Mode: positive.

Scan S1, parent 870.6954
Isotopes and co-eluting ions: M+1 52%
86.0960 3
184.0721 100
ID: Ion C50H97NO8P+, likely [M+H]+ of C50H96NO8P; structure open. Likely class: Glycerophospholipids. (p = 0.97). Elutes at 16.8 min. CE 27.

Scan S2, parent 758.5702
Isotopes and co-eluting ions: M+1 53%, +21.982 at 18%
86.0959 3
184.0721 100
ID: Lipid PC 34:2 (C42H80NO8P, [M+H]+); chains and positions are not fixed. (p = 0.99). Elutes at 16.8 min. CE 27.

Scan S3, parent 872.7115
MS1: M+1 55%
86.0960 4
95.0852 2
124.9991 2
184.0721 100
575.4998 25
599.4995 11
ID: Peaks explained: 575.4998 C37H67O4+, 184.0721 C5H15NO4P+. Level 3: PC 42:1 | C50H98NO8P | [M+H]+. Sum composition; the individual chains are not resolved. Elutes at 16.8 min. CE 27.

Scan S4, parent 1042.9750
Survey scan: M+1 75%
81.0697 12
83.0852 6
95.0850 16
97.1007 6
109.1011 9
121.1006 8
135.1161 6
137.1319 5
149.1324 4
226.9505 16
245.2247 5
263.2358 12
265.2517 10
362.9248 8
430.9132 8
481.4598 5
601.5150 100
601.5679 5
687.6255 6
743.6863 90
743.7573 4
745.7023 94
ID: Ion C67H128NO6+, likely [M+NH4]+ of C67H124O6; structure open. Likely class: Glycerolipids. (p = 0.98). Elutes at 16.8 min. CE 27.

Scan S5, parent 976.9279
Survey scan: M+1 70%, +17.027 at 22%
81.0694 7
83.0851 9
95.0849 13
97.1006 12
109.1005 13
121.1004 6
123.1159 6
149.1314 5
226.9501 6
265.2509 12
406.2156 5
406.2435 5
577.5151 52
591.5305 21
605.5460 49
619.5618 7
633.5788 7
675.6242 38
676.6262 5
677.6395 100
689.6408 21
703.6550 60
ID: Fragment formulas: 703.6550 C46H87O4+, 677.6395 C44H85O4+. triacylglycerol; TG 59:1; C62H118O6; [M+NH4]+. Only the total of carbons and double bonds is known. Elutes at 16.8 min. CE 27.

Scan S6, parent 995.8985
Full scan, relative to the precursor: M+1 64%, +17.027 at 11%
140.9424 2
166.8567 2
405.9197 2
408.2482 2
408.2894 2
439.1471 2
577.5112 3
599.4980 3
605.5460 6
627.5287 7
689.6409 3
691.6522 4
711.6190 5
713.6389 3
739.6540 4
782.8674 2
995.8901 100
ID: Main product ions: 739.6540 C47H88NaO4+, 711.6190 C45H84NaO4+, 627.5287 C39H72NaO4+. Tentative composition C63H120NaO6+. Elutes at 16.8 min. CE 27.

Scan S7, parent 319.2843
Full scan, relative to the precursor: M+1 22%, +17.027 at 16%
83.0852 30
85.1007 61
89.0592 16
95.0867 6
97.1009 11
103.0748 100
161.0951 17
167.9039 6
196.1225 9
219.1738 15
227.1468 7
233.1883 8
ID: Ion C18H39O4+, likely [M+H]+ of C18H38O4; structure open. Likely class: Organooxygen compounds. (p = 0.93). Elutes at 16.8 min. CE 27.
Chance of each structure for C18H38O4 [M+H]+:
  1-[2-[2-(2-methoxyethoxy)ethoxy]ethoxy]undecane, CCCCCCCCCCCOCCOCCOCCOC 11%
  not listed 89%

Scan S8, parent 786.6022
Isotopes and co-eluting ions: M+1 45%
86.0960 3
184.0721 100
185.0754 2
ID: The ion is C44H85NO8P+. Likely class: Glycerophospholipids. (p = 1.00). Elutes at 16.8 min. CE 27.

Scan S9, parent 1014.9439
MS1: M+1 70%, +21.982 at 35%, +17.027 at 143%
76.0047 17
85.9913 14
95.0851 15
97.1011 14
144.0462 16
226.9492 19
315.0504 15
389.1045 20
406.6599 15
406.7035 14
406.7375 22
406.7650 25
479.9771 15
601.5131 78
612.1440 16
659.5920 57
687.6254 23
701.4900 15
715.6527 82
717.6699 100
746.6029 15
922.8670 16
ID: Assigned ions: 717.6699 C47H89O4+, 715.6527 C47H87O4+. triacylglycerol; TG 62:3; C65H120O6; [M+NH4]+. Only the total of carbons and double bonds is known. Elutes at 16.8 min. CE 27.

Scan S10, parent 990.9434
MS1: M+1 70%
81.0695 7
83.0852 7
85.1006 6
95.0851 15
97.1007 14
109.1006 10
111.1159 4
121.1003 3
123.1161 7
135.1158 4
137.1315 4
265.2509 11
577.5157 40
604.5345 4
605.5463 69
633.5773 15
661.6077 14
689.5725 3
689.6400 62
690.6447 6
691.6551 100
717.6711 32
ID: triacylglycerol; TG 60:1; C63H120O6; [M+NH4]+. Only the total of carbons and double bonds is known. Elutes at 16.8 min. CE 27.

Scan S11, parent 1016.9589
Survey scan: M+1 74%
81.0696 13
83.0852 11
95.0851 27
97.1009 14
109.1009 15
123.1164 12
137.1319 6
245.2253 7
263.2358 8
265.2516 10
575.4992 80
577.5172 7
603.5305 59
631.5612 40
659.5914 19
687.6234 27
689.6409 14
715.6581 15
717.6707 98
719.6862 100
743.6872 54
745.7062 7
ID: Level 3: TG 62:2 | C65H122O6 | [M+NH4]+. Only the total of carbons and double bonds is known. Elutes at 16.9 min. CE 27.

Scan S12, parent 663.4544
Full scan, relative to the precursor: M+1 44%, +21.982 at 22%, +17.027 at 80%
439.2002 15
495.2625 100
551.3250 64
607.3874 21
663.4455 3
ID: Fragment formulas: 607.3874 C38H56O4P+, 551.3250 C34H48O4P+, 495.2625 C30H40O4P+, 439.2002 C26H32O4P+. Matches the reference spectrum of Tris(2,4-di-tert-butylphenyl)phosphate. Formula C42H63O4P, ion [M+H]+, structure CC(C)(C)c1ccc(OP(=O)(Oc2ccc(C(C)(C)C)cc2C(C)(C)C)Oc2ccc(C(C)(C)C)cc2C(C)(C)C)c(C(C)(C)C)c1. Compound class: Organic phosphoric acids and derivatives. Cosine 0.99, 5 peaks. Elutes at 16.9 min. CE 27.

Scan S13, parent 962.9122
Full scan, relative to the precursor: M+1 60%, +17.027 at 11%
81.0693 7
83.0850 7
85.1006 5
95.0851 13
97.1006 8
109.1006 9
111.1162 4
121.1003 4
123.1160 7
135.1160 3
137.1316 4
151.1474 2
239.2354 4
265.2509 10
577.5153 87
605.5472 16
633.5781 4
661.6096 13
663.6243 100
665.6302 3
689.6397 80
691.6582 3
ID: triacylglycerol; TG 58:1; C61H116O6; [M+NH4]+. Sum composition; the individual chains are not resolved. Elutes at 16.9 min. CE 27.

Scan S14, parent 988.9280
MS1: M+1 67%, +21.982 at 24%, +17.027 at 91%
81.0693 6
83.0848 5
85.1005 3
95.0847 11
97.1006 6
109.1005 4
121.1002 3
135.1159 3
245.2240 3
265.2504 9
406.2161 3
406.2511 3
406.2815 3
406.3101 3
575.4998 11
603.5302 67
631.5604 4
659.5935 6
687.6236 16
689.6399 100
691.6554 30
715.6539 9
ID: Fragment formulas: 689.6399 C45H85O4+, 603.5302 C39H71O4+. Lipid: TG 60:2 (C63H118O6, [M+NH4]+). Elutes at 16.9 min. CE 27.

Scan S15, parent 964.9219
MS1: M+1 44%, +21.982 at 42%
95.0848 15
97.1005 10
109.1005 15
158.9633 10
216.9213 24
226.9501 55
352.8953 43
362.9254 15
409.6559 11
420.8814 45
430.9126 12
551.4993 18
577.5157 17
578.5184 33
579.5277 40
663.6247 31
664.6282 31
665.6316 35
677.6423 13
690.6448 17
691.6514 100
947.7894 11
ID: Formula only (level 4): ion C61H122NO6+; adduct uncertain. Elutes at 16.9 min. CE 27.

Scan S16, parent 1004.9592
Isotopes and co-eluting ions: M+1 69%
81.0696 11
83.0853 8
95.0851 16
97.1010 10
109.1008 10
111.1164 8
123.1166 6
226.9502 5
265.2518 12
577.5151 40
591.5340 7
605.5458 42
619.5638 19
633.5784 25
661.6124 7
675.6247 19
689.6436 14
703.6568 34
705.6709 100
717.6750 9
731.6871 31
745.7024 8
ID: Lipid: TG 61:1 (C64H122O6, [M+NH4]+). Sum composition; the individual chains are not resolved. Elutes at 16.9 min. CE 27.

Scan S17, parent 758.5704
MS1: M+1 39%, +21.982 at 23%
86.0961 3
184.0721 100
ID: Lipid PC 34:2 (C42H80NO8P, [M+H]+); chains and positions are not fixed. (p = 0.99). Elutes at 16.9 min. CE 27.

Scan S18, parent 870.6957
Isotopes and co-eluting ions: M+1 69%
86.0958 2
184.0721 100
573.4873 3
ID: Level 3: PC 42:2 | C50H96NO8P | [M+H]+. Elutes at 16.9 min. CE 27.

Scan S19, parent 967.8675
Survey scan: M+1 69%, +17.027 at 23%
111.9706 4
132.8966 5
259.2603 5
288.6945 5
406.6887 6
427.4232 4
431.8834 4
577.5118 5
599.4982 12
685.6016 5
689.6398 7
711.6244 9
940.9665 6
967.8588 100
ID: Tentative composition C61H116NaO6+. Elutes at 16.9 min. CE 27.

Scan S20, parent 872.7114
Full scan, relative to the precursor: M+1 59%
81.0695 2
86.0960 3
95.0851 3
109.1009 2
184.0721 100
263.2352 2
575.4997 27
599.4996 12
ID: phosphatidylcholine; PC 42:1; C50H98NO8P; [M+H]+. Sum composition; the individual chains are not resolved. Elutes at 16.9 min. CE 27.

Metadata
Organism: Helicoverpa armigera
MS platform: Thermo Fusion Tribrid Orbitrap
Study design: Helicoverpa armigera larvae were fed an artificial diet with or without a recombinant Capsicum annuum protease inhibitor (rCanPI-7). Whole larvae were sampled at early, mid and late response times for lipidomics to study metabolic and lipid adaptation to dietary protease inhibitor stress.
Medium: artificial diet
Method: positive mode
Treatment: artificial diet (control)
Time: mid response (12-24 h)
Material: whole larvae
Dataset: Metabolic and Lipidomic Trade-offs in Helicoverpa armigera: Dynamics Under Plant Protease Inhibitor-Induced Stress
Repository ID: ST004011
